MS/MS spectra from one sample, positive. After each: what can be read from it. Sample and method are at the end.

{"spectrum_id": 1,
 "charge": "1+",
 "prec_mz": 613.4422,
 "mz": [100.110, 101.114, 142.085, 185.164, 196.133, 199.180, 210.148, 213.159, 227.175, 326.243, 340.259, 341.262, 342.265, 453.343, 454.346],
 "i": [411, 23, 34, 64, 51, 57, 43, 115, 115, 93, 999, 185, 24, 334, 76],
 "assignment": ["C6H14N+", "", "", "C10H21N2O+", "C11H18NO2+", "C11H23N2O+", "C12H20NO2+", "", "", "", "", "", "", "", ""]}
Assignment: C34H57N6O4+; most likely C34H56N6O4 as [M+H]+. No structure assigned. Likely class: Carboxylic acids and derivatives. It comes off at 448 s.
Structure candidates for C34H56N6O4 [M+H]+, most likely first: CC(C)C(NC(=O)C(C(C)C)N(C)C)C(=O)N(C)C(C(=O)N(C)C(C(=O)NCCc1c[nH]c2ccccc12)C(C)C)C(C)C (in silico) (15%); none of these (85%)

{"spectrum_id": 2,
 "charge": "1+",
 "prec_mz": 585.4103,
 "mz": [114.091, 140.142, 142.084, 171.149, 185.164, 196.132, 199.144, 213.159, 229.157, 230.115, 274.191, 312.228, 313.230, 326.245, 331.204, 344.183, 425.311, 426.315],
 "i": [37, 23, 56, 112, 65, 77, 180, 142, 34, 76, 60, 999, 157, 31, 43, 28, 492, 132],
 "assignment": ["", "", "C7H12NO2+", "C9H19N2O+", "C10H21N2O+", "C11H18NO2+", "", "", "", "C14H16NO2+", "C16H24N3O+", "", "", "", "C13H27N6O4+", "", "", ""]}
Assignment: C32H53N6O4+; most likely C32H52N6O4 as [M+H]+. No structure assigned. Likely class: Carboxylic acids and derivatives. It comes off at 418 s.
Structure candidates for C32H52N6O4 [M+H]+, most likely first: Rhabdopeptide 7, CNC(C(=O)NC(C(=O)NC(C(=O)N(C)C(C(=O)NCCc1c[nH]c2ccccc12)C(C)C)C(C)C)C(C)C)C(C)C (13%); none of these (87%)

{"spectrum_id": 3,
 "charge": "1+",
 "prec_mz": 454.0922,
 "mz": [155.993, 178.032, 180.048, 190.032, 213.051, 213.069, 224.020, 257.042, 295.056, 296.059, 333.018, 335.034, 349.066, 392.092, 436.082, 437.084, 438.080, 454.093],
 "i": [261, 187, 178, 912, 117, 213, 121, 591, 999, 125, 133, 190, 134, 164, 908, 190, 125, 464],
 "assignment": ["C6H6NS2+", "", "C6H14NOS2+", "", "", "", "", "", "", "", "", "", "", "", "C19H22N3O3S3+ loss of H2O", "", "", "precursor"]}
Assignment: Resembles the [M+H]+ spectrum of Photoxenobactin D (CC1(C(N)=O)CSC(CC(O)C2CSC(C3CSC(c4ccccc4O)=N3)N2)=N1, m/z 453.1083); the precursor differs by +O -HN. Ion C19H24N3O4S3+, neutral C19H23N3O4S3. Suggests NH replaced by O (such as amide to acid). The scaffold is a hypothesis. It comes off at 395 s.

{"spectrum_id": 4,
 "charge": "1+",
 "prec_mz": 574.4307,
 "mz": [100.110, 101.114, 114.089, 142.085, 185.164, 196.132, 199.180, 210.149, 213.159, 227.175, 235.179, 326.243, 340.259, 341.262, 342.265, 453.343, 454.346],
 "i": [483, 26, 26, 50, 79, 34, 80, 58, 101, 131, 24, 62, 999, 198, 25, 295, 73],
 "assignment": ["C6H14N+", "", "", "C7H12NO2+", "C10H21N2O+", "", "C11H23N2O+", "C12H20NO2+", "", "", "", "", "", "", "", "", ""]}
Assignment: C32H56N5O4+; most likely C32H55N5O4 as [M+H]+. No structure assigned. Likely class: Carboxylic acids and derivatives. It comes off at 456 s.
Structure candidates for C32H55N5O4 [M+H]+, most likely first: CC(C)C(NC(=O)C(C(C)C)N(C)C)C(=O)N(C)C(C(=O)N(C)C(C(=O)NCCc1ccccc1)C(C)C)C(C)C (in silico) (13%); Rhabdopeptide 2, CNC(C(=O)N(C)C(CC(C)C)C(=O)NC(C(=O)N(C)C(C(=O)NCCc1ccccc1)C(C)C)C(C)C)C(C)C (12%); Rhabdopeptide 1, CNC(CC(C)C)C(=O)N(C)C(C(=O)NC(C(=O)N(C)C(C(=O)NCCc1ccccc1)C(C)C)C(C)C)C(C)C (10%); CNC(CC(C)C)C(=O)NC(C(=O)N(C)C(C(=O)N(C)C(C(=O)NCCc1ccccc1)C(C)C)C(C)C)C(C)C (8%); none of these (57%)

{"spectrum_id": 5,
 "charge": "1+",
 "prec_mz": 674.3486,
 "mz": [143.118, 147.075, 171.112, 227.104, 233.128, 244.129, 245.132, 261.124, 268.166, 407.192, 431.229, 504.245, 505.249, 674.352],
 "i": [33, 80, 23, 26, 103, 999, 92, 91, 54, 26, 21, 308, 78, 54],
 "assignment": ["", "C5H11N2O3+", "", "", "", "", "", "C19H17O+", "C18H22NO+", "", "", "", "", ""]}
Assignment: C32H48N7O9+; most likely C32H47N7O9 as [M+H]+. No structure assigned. It comes off at 231 s.
Structure candidates for C32H47N7O9 [M+H]+, most likely first: CC(N)C(=O)NC(C(=O)N1CCCC1C(=O)NC(Cc1ccc(O)cc1)C(=O)N1CCCC1C(=O)NC(CCC(N)=O)C(=O)O)C(C)C (45%); none of these (55%)

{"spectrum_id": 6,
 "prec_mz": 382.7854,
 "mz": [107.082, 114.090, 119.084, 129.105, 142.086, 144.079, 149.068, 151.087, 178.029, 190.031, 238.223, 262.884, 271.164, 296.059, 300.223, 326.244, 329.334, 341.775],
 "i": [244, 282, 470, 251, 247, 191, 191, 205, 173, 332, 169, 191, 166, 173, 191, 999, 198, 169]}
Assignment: Unassigned. It comes off at 527 s.

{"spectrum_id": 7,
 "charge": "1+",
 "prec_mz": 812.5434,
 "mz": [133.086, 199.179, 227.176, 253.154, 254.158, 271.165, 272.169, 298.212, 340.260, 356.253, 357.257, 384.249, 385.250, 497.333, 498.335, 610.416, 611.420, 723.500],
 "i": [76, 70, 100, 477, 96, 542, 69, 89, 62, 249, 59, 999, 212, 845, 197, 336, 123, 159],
 "assignment": ["", "C11H23N2O+", "C17H23+", "", "", "", "", "", "", "", "", "", "", "", "", "", "", ""]}
Assignment: C40H74N7O10+; most likely C40H73N7O10 as [M+H]+. No structure assigned. It comes off at 524 s.

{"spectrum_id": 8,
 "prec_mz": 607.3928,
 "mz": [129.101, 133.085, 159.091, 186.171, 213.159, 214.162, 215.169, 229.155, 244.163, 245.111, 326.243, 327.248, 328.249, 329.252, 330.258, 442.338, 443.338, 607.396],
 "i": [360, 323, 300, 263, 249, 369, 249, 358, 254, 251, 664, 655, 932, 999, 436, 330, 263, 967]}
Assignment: No confident match or formula. It comes off at 426 s.

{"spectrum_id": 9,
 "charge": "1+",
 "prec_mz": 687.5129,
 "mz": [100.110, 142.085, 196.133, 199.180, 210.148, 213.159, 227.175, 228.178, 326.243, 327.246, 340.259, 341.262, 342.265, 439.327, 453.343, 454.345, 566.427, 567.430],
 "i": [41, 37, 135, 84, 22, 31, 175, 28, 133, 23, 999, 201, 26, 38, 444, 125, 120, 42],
 "assignment": ["C6H14N+", "", "C11H18NO2+", "C11H23N2O+", "", "", "", "", "", "", "", "", "", "", "", "", "", ""]}
Assignment: C38H67N6O5+; most likely C38H66N6O5 as [M+H]+. No structure assigned. Likely class: Carboxylic acids and derivatives. It comes off at 502 s.
Structure candidates for C38H66N6O5 [M+H]+, most likely first: CC(C)C(NC(=O)C(C(C)C)N(C)C)C(=O)N(C)C(C(=O)N(C)C(C(=O)N(C)C(C(=O)NCCc1ccccc1)C(C)C)C(C)C)C(C)C (in silico) (12%); CNC(CC(C)C)C(=O)NC(C(=O)N(C)C(C(=O)N(C)C(C(=O)N(C)C(C(=O)NCCc1ccccc1)C(C)C)C(C)C)C(C)C)C(C)C (10%); none of these (78%)

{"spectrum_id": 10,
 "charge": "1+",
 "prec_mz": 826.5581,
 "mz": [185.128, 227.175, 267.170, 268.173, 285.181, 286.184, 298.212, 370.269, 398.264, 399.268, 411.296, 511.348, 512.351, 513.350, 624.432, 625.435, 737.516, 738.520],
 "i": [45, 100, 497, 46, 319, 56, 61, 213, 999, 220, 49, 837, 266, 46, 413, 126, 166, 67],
 "assignment": ["C9H17N2O2+", "", "", "", "", "", "", "", "", "", "", "", "", "", "", "", "", ""]}
Assignment: C41H76N7O10+; most likely C41H75N7O10 as [M+H]+. No structure assigned. Likely class: Carboxylic acids and derivatives. It comes off at 549 s.
Structure candidates for C41H75N7O10 [M+H]+, most likely first: Taxlllaid F, CC(C)CCCC(=O)NC(C(=O)NC(C)C(=O)NC(CC(C)C)C(=O)NC(CC(C)C)C(=O)NC(CC(C)C)C(=O)NC(CC(C)C)C(=O)NC(C)C(=O)O)C(C)O (18%); none of these (82%)

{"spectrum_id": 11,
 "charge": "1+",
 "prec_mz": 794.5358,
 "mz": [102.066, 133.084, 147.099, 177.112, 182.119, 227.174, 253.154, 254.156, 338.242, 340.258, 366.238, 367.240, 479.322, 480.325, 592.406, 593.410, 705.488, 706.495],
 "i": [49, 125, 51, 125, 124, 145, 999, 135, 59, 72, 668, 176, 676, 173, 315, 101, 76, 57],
 "assignment": ["", "", "C7H15O3+", "", "", "C12H23N2O2+", "", "", "", "", "", "", "", "", "", "", "C37H65N6O7+ loss of C3H7NO2", ""]}
Assignment: C40H72N7O9+; most likely C40H71N7O9 as [M+H]+. No structure assigned. It comes off at 556 s.

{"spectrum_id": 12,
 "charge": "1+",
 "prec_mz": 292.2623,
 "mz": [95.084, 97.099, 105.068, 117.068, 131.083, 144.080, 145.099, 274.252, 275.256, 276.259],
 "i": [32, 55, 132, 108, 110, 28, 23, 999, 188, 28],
 "assignment": ["", "C7H13+ loss of C12H21NO", "C8H9+ loss of C11H25NO", "C9H9+ loss of C10H25NO", "C10H11+ loss of C9H23NO", "", "", "C19H32N+ loss of H2O", "", ""]}
Assignment: C19H34NO+; most likely C19H33NO as [M+H]+. No structure assigned. It comes off at 554 s.

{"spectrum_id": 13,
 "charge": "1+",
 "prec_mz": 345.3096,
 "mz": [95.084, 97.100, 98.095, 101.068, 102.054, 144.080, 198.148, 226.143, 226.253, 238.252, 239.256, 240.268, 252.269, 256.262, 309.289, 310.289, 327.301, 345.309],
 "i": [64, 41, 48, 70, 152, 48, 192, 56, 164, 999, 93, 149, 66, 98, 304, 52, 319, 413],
 "assignment": ["C7H11+", "C7H13+", "C6H12N+", "", "C4H8NO2+", "", "", "", "C15H32N+ loss of C4H9NO3", "C16H32N+ loss of C3H9NO3", "", "C16H34N+ loss of C3H7NO3", "", "C16H34NO+ loss of C3H7NO2", "C19H37N2O+ loss of 2 H2O", "", "C19H39N2O2+ loss of H2O", "precursor"]}
Assignment: C19H41N2O3+; most likely C19H40N2O3 as [M+H]+. No structure assigned. It comes off at 510 s.

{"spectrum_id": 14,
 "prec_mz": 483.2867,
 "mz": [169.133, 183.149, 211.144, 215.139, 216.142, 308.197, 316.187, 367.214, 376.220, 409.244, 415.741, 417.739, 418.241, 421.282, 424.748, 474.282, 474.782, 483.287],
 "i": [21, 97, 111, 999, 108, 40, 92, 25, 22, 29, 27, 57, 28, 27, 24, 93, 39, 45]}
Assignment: No annotation. It comes off at 310 s.

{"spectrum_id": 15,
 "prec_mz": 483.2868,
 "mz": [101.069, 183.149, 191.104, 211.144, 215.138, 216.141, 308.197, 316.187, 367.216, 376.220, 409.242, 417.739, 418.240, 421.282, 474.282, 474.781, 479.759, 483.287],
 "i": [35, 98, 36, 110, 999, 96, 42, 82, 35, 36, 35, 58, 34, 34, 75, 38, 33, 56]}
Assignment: Not annotated. It comes off at 314 s.

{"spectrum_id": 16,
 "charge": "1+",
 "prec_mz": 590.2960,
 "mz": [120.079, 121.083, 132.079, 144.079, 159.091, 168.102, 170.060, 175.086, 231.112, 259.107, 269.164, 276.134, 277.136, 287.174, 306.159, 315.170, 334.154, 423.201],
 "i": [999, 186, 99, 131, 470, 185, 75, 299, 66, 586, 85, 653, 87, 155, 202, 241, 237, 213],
 "assignment": ["C8H10N+", "", "C9H10N+", "C10H10N+", "C10H11N2+", "C9H14NO2+", "", "C10H11N2O+", "", "", "C17H21N2O+", "", "", "", "", "", "", ""]}
Assignment: C32H40N5O6+; most likely C32H39N5O6 as [M+H]+. No structure assigned. It comes off at 457 s.

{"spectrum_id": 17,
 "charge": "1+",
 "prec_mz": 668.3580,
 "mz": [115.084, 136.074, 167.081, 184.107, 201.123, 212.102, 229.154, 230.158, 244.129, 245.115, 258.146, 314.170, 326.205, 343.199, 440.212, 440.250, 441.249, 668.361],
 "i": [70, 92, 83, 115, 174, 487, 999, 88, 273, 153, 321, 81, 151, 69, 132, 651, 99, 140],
 "assignment": ["", "C8H10NO+", "C8H11N2O2+", "", "C9H17N2O3+", "", "", "", "", "", "", "", "", "", "C19H30N5O7+", "", "", "precursor"]}
Assignment: C30H50N7O10+; most likely C30H49N7O10 as [M+H]+. No structure assigned. Likely class: Peptidomimetics. It comes off at 293 s.

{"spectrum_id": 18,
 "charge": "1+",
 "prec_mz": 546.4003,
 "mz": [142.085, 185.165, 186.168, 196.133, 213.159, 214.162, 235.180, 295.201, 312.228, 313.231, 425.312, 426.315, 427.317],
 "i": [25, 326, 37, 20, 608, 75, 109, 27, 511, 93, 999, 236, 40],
 "assignment": ["", "C10H21N2O+", "", "", "", "", "C14H23N2O+", "", "", "", "", "", ""]}
Assignment: C30H52N5O4+; most likely C30H51N5O4 as [M+H]+. No structure assigned. Likely class: Carboxylic acids and derivatives. It comes off at 418 s.
Structure candidates for C30H51N5O4 [M+H]+, most likely first: Rhabdopeptide K, CNC(C(=O)NC(C(=O)NC(C(=O)N(C)C(C(=O)NCCc1ccccc1)C(C)C)C(C)C)C(C)C)C(C)C (30%); CC(C)C(N)C(=O)N(C)C(C(=O)NC(C(=O)N(C)C(C(=O)NCCc1ccccc1)C(C)C)C(C)C)C(C)C (in silico) (4%); none of these (66%)

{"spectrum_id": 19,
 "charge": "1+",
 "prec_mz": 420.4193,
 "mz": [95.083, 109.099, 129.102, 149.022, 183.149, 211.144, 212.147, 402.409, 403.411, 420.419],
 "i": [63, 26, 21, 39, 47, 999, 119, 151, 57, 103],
 "assignment": ["C7H11+", "", "", "", "", "", "", "C28H52N+ loss of H2O", "", "precursor"]}
Assignment: Formula C28H53NO ([M+H]+), rings plus double bonds: 3. No structure assigned. It comes off at 253 s.

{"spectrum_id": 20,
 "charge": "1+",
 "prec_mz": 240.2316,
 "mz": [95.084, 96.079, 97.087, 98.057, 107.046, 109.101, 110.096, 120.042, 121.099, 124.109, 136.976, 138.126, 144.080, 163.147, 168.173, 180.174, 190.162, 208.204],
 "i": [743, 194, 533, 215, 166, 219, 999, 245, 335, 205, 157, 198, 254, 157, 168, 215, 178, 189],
 "assignment": ["C7H11+ loss of C8H19NO", "C6H10N+ loss of C9H20O", "", "", "", "C8H13+ loss of C7H17NO", "C7H12N+ loss of C8H18O", "", "C9H13+ loss of C6H17NO", "C8H14N+ loss of C7H16O", "", "C9H16N+ loss of C6H14O", "", "C12H19+ loss of C3H11NO", "C11H22N+ loss of C4H8O", "C12H22N+ loss of C3H8O", "", "C14H26N+ loss of CH4O"]}
Assignment: Tentative composition C15H30NO+. It comes off at 408 s.

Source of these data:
Sample origin: Xenorhabdus
Mass spectrometer: impact
Preparation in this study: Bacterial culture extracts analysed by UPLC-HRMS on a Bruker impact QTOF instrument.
Title: Xenorhabdus Photorhabdus GoetheUni
